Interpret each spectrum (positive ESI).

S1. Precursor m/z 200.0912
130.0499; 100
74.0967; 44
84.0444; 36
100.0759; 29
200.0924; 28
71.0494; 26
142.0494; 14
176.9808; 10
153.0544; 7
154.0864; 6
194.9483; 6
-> Composition C9H14NO4+; not identified further. Class: Carboxylic acids and derivatives. Observed at 0.5 min.
Possible structures for C9H13NO4 [M+H]+ (probability): 5-oxo-1-(3-oxobutyl)pyrrolidine-2-carboxylic acid, CC(=O)CCN1C(=O)CCC1C(=O)O (45%) | 1-butanoyl-5-oxopyrrolidine-2-carboxylic acid, CCCC(=O)N1C(=O)CCC1C(=O)O (6%) | 1-(2-methylpropanoyl)-5-oxopyrrolidine-2-carboxylic acid, CC(C)C(=O)N1C(=O)CCC1C(=O)O (5%) | 3-methyl-4-(3-oxobutyl)morpholine-2,5-dione, CC(=O)CCN1C(=O)COC(=O)C1C (4%) | O=C1CCC(C(=O)OCC=CCO)N1 (in silico) (3%) | not listed (37%)
Fragment ions: 71.0494 = C4H7O+ | 84.0444 = C4H6NO+ | 100.0759 = C5H10NO+ | 130.0499 = C5H8NO3+ (loss of C4H6O) | 142.0494 = C6H8NO3+ (loss of C3H6O) | 153.0544 = C8H9O3+ (loss of CH5NO) | 154.0864 = C8H12NO2+ (loss of CH2O2) | 200.0924 = C9H14NO4+ (precursor)

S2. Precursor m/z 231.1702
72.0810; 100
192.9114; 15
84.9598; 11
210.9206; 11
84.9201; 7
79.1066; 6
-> C11H23N2O3+; most likely C11H22N2O3 as [M+H]+. No structure assigned. Class: Carboxylic acids and derivatives. Observed at 1.1 min.
Fragment ions: 72.0810 = C4H10N+

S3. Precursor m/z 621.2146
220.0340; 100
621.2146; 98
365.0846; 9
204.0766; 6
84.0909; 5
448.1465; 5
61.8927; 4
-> C28H38NaO14+; most likely C28H38O14 as [M+Na]+. No structure assigned. Observed at 3.2 min.
Fragment ions: 220.0340 = C9H9NaO5+• | 365.0846 = C15H18NaO9+ | 621.2146 = C28H38NaO14+ (precursor)

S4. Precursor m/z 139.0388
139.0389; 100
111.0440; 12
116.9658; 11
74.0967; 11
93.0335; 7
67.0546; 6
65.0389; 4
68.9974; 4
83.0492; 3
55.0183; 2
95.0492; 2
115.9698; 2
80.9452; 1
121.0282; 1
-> Composition C7H7O3+; not identified further. Observed at 1.5 min.
Possible structures for C7H6O3 [M+H]+ (probability): 3,6-dihydroxycyclohepta-2,4,6-trien-1-one, O=c1cc(O)ccc(O)c1 (18%) | O=c1ccc(O)ccc1O (in silico) (5%) | not listed (77%)
Fragment ions: 55.0183 = C3H3O+ (loss of C4H4O2) | 65.0389 = C5H5+ (loss of C2H2O3) | 67.0546 = C5H7+ (loss of C2O3) | 68.9974 = C3HO2+ (loss of C4H6O) | 83.0492 = C5H7O+ (loss of C2O2) | 93.0335 = C6H5O+ (loss of CH2O2) | 95.0492 = C6H7O+ (loss of CO2) | 111.0440 = C6H7O2+ (loss of CO) | 121.0282 = C7H5O2+ (loss of H2O) | 139.0389 = C7H7O3+ (precursor)

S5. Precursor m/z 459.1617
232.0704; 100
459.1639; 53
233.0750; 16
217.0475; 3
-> C22H28NaO9+; most likely C22H28O9 as [M+Na]+. No structure assigned. Observed at 3.3 min.
Possible structures for C22H28O9 [M+Na]+ (probability): COc1cc(C(O)C(CO)Oc2c(OC)cc(C=CCO)cc2OC)cc(OC)c1O (49%) | not listed (51%)
Fragment ions: 232.0704 = C11H13NaO4+• | 459.1639 = C22H28NaO9+ (precursor)

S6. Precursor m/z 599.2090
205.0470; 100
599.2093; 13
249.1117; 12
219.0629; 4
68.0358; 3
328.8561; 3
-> C29H36NaO12+; most likely C29H36O12 as [M+Na]+. No structure assigned. Observed at 2.9 min.
Fragment ions: 205.0470 = C9H10NaO4+ | 219.0629 = C10H12NaO4+ | 249.1117 = C14H17O4+ | 599.2093 = C29H36NaO12+ (precursor)

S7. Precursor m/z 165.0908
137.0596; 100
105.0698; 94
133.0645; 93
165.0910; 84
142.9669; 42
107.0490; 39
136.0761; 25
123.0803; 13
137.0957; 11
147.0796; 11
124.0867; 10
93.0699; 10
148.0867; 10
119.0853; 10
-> Composition C10H13O2+; not identified further. Observed at 3.4 min.
Possible structures for C10H12O2 [M+H]+ (probability): Eugenol, C=CCc1ccc(O)c(OC)c1 (16%) | o-Eugenol, C=CCc1cccc(OC)c1O (5%) | not listed (79%)
Fragment ions: 93.0699 = C7H9+ (loss of C3H4O2) | 105.0698 = C8H9+ (loss of C2H4O2) | 107.0490 = C7H7O+ (loss of C3H6O) | 119.0853 = C9H11+ (loss of CH2O2) | 123.0803 = C8H11O+ (loss of C2H2O) | 133.0645 = C9H9O+ (loss of CH4O) | 137.0596 = C8H9O2+ (loss of C2H4) | 137.0957 = C9H13O+ (loss of CO) | 147.0796 = C10H11O+ (loss of H2O) | 165.0910 = C10H13O2+ (precursor)

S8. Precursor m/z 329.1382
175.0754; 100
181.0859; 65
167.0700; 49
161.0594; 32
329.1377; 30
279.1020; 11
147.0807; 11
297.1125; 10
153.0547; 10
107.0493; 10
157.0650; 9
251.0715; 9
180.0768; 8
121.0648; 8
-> Composition C19H21O5+; not identified further. Observed at 2.7 min.
Fragment ions: 107.0493 = C7H7O+ | 121.0648 = C8H9O+ | 147.0807 = C10H11O+ | 153.0547 = C8H9O3+ | 157.0650 = C11H9O+ | 161.0594 = C10H9O2+ | 167.0700 = C9H11O3+ | 175.0754 = C11H11O2+ | 181.0859 = C10H13O3+ | 279.1020 = C18H15O3+ (loss of CH6O2) | 297.1125 = C18H17O4+ (loss of CH4O) | 329.1377 = C19H21O5+ (precursor)

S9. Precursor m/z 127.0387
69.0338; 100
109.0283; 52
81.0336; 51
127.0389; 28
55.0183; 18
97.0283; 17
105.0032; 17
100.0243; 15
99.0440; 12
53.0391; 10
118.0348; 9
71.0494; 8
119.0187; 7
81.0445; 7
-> Composition C6H7O3+; not identified further. Observed at 0.3 min.
Fragment ions: 53.0391 = C4H5+ (loss of C2H2O3) | 55.0183 = C3H3O+ (loss of C3H4O2) | 69.0338 = C4H5O+ (loss of C2H2O2) | 71.0494 = C4H7O+ (loss of C2O2) | 81.0336 = C5H5O+ (loss of CH2O2) | 97.0283 = C5H5O2+ (loss of CH2O) | 99.0440 = C5H7O2+ (loss of CO) | 109.0283 = C6H5O2+ (loss of H2O) | 127.0389 = C6H7O3+ (precursor)

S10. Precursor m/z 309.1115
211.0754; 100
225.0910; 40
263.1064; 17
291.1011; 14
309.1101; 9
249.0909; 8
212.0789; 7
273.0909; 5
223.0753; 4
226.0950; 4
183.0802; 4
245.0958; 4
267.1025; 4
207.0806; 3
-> Composition C19H17O4+; not identified further. Observed at 2.8 min.
Fragment ions: 211.0754 = C14H11O2+ (loss of C5H6O2) | 223.0753 = C15H11O2+ (loss of C4H6O2) | 225.0910 = C15H13O2+ (loss of C4H4O2) | 249.0909 = C17H13O2+ (loss of C2H4O2) | 263.1064 = C18H15O2+ (loss of CH2O2) | 273.0909 = C19H13O2+ (loss of 2 H2O) | 291.1011 = C19H15O3+ (loss of H2O) | 309.1101 = C19H17O4+ (precursor)

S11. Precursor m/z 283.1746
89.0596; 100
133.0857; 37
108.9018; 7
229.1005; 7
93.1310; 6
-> Best structure, with high confidence: Hexaethylene glycol, OCCOCCOCCOCCOCCOCCO (C12H26O7, [M+H]+). Class: Organooxygen compounds. Observed at 1.7 min.
Possible structures for C12H26O7 [M+H]+ (probability): Hexaethylene glycol, OCCOCCOCCOCCOCCOCCO (90%) | not listed (10%)
Fragment ions: 89.0596 = C4H9O2+ | 133.0857 = C6H13O3+

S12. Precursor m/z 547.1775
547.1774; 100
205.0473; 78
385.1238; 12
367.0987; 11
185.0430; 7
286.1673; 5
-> Composition C25H32NaO12+; not identified further. Observed at 3.0 min.
Possible structures for C25H32O12 [M+Na]+ (probability): COc1ccc(C=COC2C3C=COC(OC4OC(CO)C(O)C(O)C4O)C3C3(CO)OC23)cc1OC (in silico) (6%) | COc1cc(C2Oc3cc(CCCO)cc(O)c3OC2CO)ccc1OC1OC(CO)C(O)C(O)C1O (6%) | not listed (88%)
Fragment ions: 205.0473 = C9H10NaO4+ | 367.0987 = C15H20NaO9+ | 547.1774 = C25H32NaO12+ (precursor)

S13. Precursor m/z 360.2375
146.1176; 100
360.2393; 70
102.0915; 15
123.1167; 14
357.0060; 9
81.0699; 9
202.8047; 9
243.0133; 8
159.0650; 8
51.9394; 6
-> C18H34NO6+; most likely C18H33NO6 as [M+H]+. No structure assigned. Observed at 2.4 min.
Possible structures for C18H33NO6 [M+H]+ (probability): COC(=O)CCC(=O)OC1CC(C)(C)N(OCC(C)(C)O)C(C)(C)C1 (4%) | CC(C)(O)CON1C(C)(C)CC(OC(=O)CCCC(=O)O)CC1(C)C (3%) | CC1(C)CC(O)CC(C)(C)N1CCOCCOC(=O)CCCC(=O)O (in silico) (3%) | not listed (90%)
Fragment ions: 81.0699 = C6H9+ | 102.0915 = C5H12NO+ | 123.1167 = C9H15+ | 146.1176 = C7H16NO2+ | 159.0650 = C7H11O4+ | 360.2393 = C18H34NO6+ (precursor)

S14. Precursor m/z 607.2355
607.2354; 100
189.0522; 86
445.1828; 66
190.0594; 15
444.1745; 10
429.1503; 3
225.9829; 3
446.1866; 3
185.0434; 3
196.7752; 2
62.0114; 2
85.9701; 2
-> C28H40NaO13+; most likely C28H40O13 as [M+Na]+. No structure assigned. Class: Lignan glycosides. Observed at 2.9 min.
Possible structures for C28H40O13 [M+Na]+ (probability): COc1cc(CC(CO)C(CO)Cc2cc(OC)c(OC3OC(CO)C(O)C(O)C3O)c(OC)c2)cc(OC)c1O (45%) | COCC(Cc1cc(OC)c(O)c(OC)c1)C(COC1OC(CO)C(O)C(O)C1O)Cc1cc(O)c(O)c(OC)c1 (4%) | COc1cc(CC(CO)C(COC2OC(CO)C(O)C(O)C2O)Cc2cc(OC)c(O)c(OC)c2)cc(OC)c1O (3%) | not listed (48%)
Fragment ions: 189.0522 = C9H10NaO3+ | 190.0594 = C9H11NaO3+• | 444.1745 = C22H29NaO8+• | 445.1828 = C22H30NaO8+ | 607.2354 = C28H40NaO13+ (precursor)

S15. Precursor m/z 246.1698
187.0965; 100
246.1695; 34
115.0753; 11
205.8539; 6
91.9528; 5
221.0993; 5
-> Composition C12H24NO4+; not identified further. Observed at 0.9 min.
Fragment ions: 115.0753 = C6H11O2+ | 187.0965 = C9H15O4+ (loss of C3H9N) | 246.1695 = C12H24NO4+ (precursor)

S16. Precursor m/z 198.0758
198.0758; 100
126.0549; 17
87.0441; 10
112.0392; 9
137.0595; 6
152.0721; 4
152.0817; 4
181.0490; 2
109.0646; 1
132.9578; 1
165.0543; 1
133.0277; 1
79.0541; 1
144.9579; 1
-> C9H12NO4+; most likely C9H11NO4 as [M+H]+. No structure assigned. Observed at 0.4 min.
Possible structures for C9H11NO4 [M+H]+ (probability): 4-(3-hydroxy-2-oxo-1-pyridinyl)butanoic acid, O=C(O)CCCn1cccc(O)c1=O (5%) | Endostemonine B, CC(CC(=O)O)OC(=O)c1ccc[nH]1 (5%) | not listed (90%)
Fragment ions: 79.0541 = C6H7+ | 87.0441 = C4H7O2+ | 109.0646 = C7H9O+ (loss of C2H3NO3) | 112.0392 = C5H6NO2+ (loss of C4H6O2) | 126.0549 = C6H8NO2+ (loss of C3H4O2) | 133.0277 = C8H5O2+ (loss of CH7NO2) | 137.0595 = C8H9O2+ (loss of CH3NO2) | 181.0490 = C9H9O4+ (loss of NH3) | 198.0758 = C9H12NO4+ (precursor)

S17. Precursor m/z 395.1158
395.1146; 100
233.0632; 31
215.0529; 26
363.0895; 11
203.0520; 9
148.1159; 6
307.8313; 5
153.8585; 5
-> C13H24NaO12+; most likely C13H24O12 as [M+Na]+. No structure assigned. Observed at 0.3 min.
Possible structures for C13H24O12 [M+Na]+ (probability): COC1(OC2(CO)OC(CO)C(O)C2O)OC(CO)C(O)C(O)C1O (46%) | COC1(OC2OC(CO)C(O)C(O)C2O)OC(CO)C(O)C(O)C1O (29%) | COC1(O)C(O)C(CO)OC(OC2C(CO)OC(O)C(O)C2O)C1O (4%) | not listed (21%)
Fragment ions: 203.0520 = C6H12NaO6+ | 215.0529 = C7H12NaO6+ | 233.0632 = C7H14NaO7+ | 363.0895 = C12H20NaO11+ (loss of CH4O) | 395.1146 = C13H24NaO12+ (precursor)

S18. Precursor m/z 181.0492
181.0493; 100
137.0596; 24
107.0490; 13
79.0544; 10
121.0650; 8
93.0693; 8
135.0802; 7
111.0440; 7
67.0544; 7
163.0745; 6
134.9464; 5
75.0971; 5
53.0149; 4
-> Composition C9H9O4+; not identified further. Observed at 0.5 min.
Fragment ions: 67.0544 = C5H7+ | 79.0544 = C6H7+ | 93.0693 = C7H9+ (loss of C2O4) | 107.0490 = C7H7O+ (loss of C2H2O3) | 111.0440 = C6H7O2+ (loss of C3H2O2) | 137.0596 = C8H9O2+ (loss of CO2) | 181.0493 = C9H9O4+ (precursor)

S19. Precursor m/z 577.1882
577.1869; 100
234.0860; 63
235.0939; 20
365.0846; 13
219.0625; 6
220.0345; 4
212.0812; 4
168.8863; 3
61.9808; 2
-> C26H34NaO13+; most likely C26H34O13 as [M+Na]+. No structure assigned. Class: Tannins. Observed at 3.1 min.
Possible structures for C26H34O13 [M+Na]+ (probability): COc1cc(C(=O)OCC2OC(Oc3c(OC)cc(CCCO)cc3OC)C(O)C(O)C2O)cc(OC)c1O (in silico) (20%) | not listed (80%)
Fragment ions: 219.0625 = C10H12NaO4+ | 234.0860 = C11H15NaO4+• | 235.0939 = C11H16NaO4+ | 365.0846 = C15H18NaO9+ | 577.1869 = C26H34NaO13+ (precursor)

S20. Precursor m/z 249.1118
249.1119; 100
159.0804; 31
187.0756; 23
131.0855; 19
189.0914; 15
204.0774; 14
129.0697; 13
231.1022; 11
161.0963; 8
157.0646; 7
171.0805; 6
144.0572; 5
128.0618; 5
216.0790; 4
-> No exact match. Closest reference: 1-[3-hydroxy-2-(2-hydroxypropan-2-yl)-2,3-dihydro-1-benzofuran-5-yl]ethanone, CC(=O)c1ccc2c(c1)C(O)C(C(C)(C)O)O2 ([M+H-H2O]+ 219.1016), shifted by +30.0106 (+CH2O). Ion formula C14H17O4+. The formula is firmer than the structure. Observed at 2.9 min.
Fragment ions: 129.0697 = C10H9+ | 131.0855 = C10H11+ | 144.0572 = C10H8O+• | 157.0646 = C11H9O+ (loss of C3H8O3) | 159.0804 = C11H11O+ (loss of C3H6O3) | 161.0963 = C11H13O+ (loss of C3H4O3) | 171.0805 = C12H11O+ (loss of C2H6O3) | 187.0756 = C12H11O2+ (loss of C2H6O2) | 189.0914 = C12H13O2+ (loss of C2H4O2) | 204.0774 = C12H12O3+• | 216.0790 = C13H12O3+• | 231.1022 = C14H15O3+ (loss of H2O) | 249.1119 = C14H17O4+ (precursor)

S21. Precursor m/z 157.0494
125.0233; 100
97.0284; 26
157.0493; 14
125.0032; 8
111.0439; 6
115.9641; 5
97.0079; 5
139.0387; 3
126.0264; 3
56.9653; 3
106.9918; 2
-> C7H9O4+; most likely C7H8O4 as [M+H]+. No structure assigned. Observed at 0.4 min.
Fragment ions: 97.0284 = C5H5O2+ (loss of C2H4O2) | 111.0439 = C6H7O2+ (loss of CH2O2) | 125.0233 = C6H5O3+ (loss of CH4O) | 157.0493 = C7H9O4+ (precursor)

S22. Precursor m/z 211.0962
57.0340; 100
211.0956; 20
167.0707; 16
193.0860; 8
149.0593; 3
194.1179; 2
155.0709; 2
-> C11H15O4+; most likely C11H14O4 as [M+H]+. No structure assigned. Observed at 2.7 min.
Possible structures for C11H14O4 [M+H]+ (probability): Propiosyringone, CCC(=O)c1cc(OC)c(O)c(OC)c1 (14%) | not listed (86%)
Fragment ions: 57.0340 = C3H5O+ | 167.0707 = C9H11O3+ (loss of C2H4O) | 193.0860 = C11H13O3+ (loss of H2O) | 211.0956 = C11H15O4+ (precursor)

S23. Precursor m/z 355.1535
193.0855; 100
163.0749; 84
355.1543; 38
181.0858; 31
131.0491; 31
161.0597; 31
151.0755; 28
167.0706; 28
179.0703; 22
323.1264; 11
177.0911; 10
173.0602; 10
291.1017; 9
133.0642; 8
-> Composition C21H23O5+; not identified further. Observed at 3.2 min.
Fragment ions: 131.0491 = C9H7O+ | 133.0642 = C9H9O+ | 151.0755 = C9H11O2+ | 161.0597 = C10H9O2+ | 163.0749 = C10H11O2+ | 167.0706 = C9H11O3+ | 173.0602 = C11H9O2+ | 177.0911 = C11H13O2+ | 179.0703 = C10H11O3+ | 181.0858 = C10H13O3+ | 193.0855 = C11H13O3+ | 291.1017 = C19H15O3+ (loss of C2H8O2) | 355.1543 = C21H23O5+ (precursor)

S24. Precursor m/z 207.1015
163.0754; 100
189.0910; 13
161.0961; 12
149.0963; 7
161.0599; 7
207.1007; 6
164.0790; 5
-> Composition C12H15O3+; not identified further. Observed at 2.8 min.
Fragment ions: 149.0963 = C10H13O+ (loss of C2H2O2) | 161.0599 = C10H9O2+ (loss of C2H6O) | 161.0961 = C11H13O+ (loss of CH2O2) | 163.0754 = C10H11O2+ (loss of C2H4O) | 189.0910 = C12H13O2+ (loss of H2O) | 207.1007 = C12H15O3+ (precursor)

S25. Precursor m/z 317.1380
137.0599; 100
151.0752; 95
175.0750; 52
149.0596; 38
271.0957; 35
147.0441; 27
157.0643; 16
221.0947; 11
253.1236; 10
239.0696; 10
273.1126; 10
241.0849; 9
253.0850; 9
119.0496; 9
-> C18H21O5+; most likely C18H20O5 as [M+H]+. No structure assigned. Observed at 2.7 min.
Fragment ions: 119.0496 = C8H7O+ | 137.0599 = C8H9O2+ | 147.0441 = C9H7O2+ | 149.0596 = C9H9O2+ | 151.0752 = C9H11O2+ | 157.0643 = C11H9O+ | 175.0750 = C11H11O2+ | 239.0696 = C15H11O3+ (loss of C3H10O2) | 241.0849 = C15H13O3+ (loss of C3H8O2) | 253.0850 = C16H13O3+ (loss of C2H8O2) | 271.0957 = C16H15O4+ (loss of C2H6O) | 273.1126 = C16H17O4+ (loss of C2H4O)

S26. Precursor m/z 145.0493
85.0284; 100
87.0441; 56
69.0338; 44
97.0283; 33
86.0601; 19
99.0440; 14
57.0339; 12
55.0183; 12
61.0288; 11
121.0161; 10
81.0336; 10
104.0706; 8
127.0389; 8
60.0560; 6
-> Composition C6H9O4+; not identified further. Observed at 0.3 min.
Fragment ions: 55.0183 = C3H3O+ (loss of C3H6O3) | 57.0339 = C3H5O+ (loss of C3H4O3) | 61.0288 = C2H5O2+ (loss of C4H4O2) | 69.0338 = C4H5O+ (loss of C2H4O3) | 81.0336 = C5H5O+ (loss of CH2O2 + H2O) | 85.0284 = C4H5O2+ (loss of C2H4O2) | 87.0441 = C4H7O2+ (loss of C2H2O2) | 97.0283 = C5H5O2+ (loss of CH4O2) | 99.0440 = C5H7O2+ (loss of CH2O2) | 127.0389 = C6H7O3+ (loss of H2O)

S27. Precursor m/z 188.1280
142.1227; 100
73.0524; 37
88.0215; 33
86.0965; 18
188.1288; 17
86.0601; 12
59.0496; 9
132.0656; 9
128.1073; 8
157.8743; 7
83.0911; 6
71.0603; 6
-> Composition C9H18NO3+; not identified further. Class: Carboxylic acids and derivatives. Observed at 0.5 min.
Possible structures for C9H19NO4 [M+H-H2O]+ (probability): CC(C)CC(NC(C)C(O)O)C(=O)O (15%) | CCC(C)C(NC(C)C(O)O)C(=O)O (3%) | not listed (82%)
Fragment ions: 59.0496 = C3H7O+ | 86.0601 = C4H8NO+ | 86.0965 = C5H12N+ | 128.1073 = C7H14NO+ (loss of C2H4O2) | 132.0656 = C5H10NO3+ (loss of C4H8) | 142.1227 = C8H16NO+ (loss of CH2O2) | 188.1288 = C9H18NO3+ (precursor)

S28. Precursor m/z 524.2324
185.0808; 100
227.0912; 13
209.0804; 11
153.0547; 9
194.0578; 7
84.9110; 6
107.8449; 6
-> C22H38NO13+; most likely C22H34O13 as [M+NH4]+. No structure assigned. Observed at 2.2 min.
Fragment ions: 153.0547 = C8H9O3+ | 185.0808 = C9H13O4+ | 209.0804 = C11H13O4+ | 227.0912 = C11H15O5+

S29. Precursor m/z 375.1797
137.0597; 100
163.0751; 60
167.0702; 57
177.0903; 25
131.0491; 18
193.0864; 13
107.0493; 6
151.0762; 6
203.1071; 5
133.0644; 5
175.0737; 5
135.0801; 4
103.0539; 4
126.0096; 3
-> Composition C21H27O6+; not identified further. Observed at 3.2 min.
Possible structures (probability): COc1cc(CC(CO)C(CO)Cc2cc(OC)c(O)c(OC)c2)ccc1O as [M+H-H2O]+ (18%) | COc1cc(CC2COCC2Cc2cc(OC)c(O)c(OC)c2)ccc1O as [M+H]+ (in silico) (4%) | not listed (78%)
Fragment ions: 103.0539 = C8H7+ | 107.0493 = C7H7O+ | 131.0491 = C9H7O+ | 133.0644 = C9H9O+ | 135.0801 = C9H11O+ | 137.0597 = C8H9O2+ | 151.0762 = C9H11O2+ | 163.0751 = C10H11O2+ | 167.0702 = C9H11O3+ | 177.0903 = C11H13O2+ | 193.0864 = C11H13O3+ | 203.1071 = C13H15O2+

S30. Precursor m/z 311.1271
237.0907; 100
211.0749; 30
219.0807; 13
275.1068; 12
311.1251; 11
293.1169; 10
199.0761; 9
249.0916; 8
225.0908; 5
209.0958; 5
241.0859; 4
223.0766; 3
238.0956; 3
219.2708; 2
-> Composition C19H19O4+; not identified further. Observed at 3.2 min.
Fragment ions: 199.0761 = C13H11O2+ | 209.0958 = C15H13O+ | 211.0749 = C14H11O2+ | 219.0807 = C16H11O+ (loss of C3H8O3) | 225.0908 = C15H13O2+ (loss of C4H6O2) | 237.0907 = C16H13O2+ (loss of C3H6O2) | 249.0916 = C17H13O2+ (loss of C2H6O2) | 275.1068 = C19H15O2+ (loss of 2 H2O) | 293.1169 = C19H17O3+ (loss of H2O) | 311.1251 = C19H19O4+ (precursor)

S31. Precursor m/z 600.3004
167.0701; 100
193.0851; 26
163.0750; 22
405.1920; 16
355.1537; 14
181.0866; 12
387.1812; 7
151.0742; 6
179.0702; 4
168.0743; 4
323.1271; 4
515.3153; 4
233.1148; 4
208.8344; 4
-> C29H46NO12+; most likely C29H42O12 as [M+NH4]+. No structure assigned. Observed at 3.1 min.
Fragment ions: 163.0750 = C10H11O2+ | 167.0701 = C9H11O3+ | 179.0702 = C10H11O3+ | 181.0866 = C10H13O3+ | 193.0851 = C11H13O3+ | 323.1271 = C20H19O4+ | 405.1920 = C22H29O7+

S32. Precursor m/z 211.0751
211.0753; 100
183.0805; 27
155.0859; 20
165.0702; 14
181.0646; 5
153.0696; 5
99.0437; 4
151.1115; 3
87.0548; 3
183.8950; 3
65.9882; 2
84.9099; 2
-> Composition C14H11O2+; not identified further. Observed at 3.3 min.
Fragment ions: 153.0696 = C12H9+ (loss of C2H2O2) | 155.0859 = C12H11+ (loss of C2O2) | 165.0702 = C13H9+ (loss of CH2O2) | 181.0646 = C13H9O+ (loss of CH2O) | 183.0805 = C13H11O+ (loss of CO) | 211.0753 = C14H11O2+ (precursor)

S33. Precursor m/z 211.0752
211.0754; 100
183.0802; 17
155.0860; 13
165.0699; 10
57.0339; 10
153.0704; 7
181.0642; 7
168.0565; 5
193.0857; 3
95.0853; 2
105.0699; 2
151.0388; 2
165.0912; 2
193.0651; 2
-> Composition C14H11O2+; not identified further. Observed at 2.8 min.
Fragment ions: 57.0339 = C3H5O+ | 153.0704 = C12H9+ (loss of C2H2O2) | 155.0860 = C12H11+ (loss of C2O2) | 165.0699 = C13H9+ (loss of CH2O2) | 168.0565 = C12H8O+• | 181.0642 = C13H9O+ (loss of CH2O) | 183.0802 = C13H11O+ (loss of CO) | 193.0651 = C14H9O+ (loss of H2O) | 211.0754 = C14H11O2+ (precursor)

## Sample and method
Source: Homo sapiens
MS platform: Q Exactive
Material: stool
Method: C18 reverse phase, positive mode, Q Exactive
Treatment: sleep restriction/sleep loss
Time: visit 1
Extract: ethanol-water (9:1)
Dataset: ONR Primary - Stool
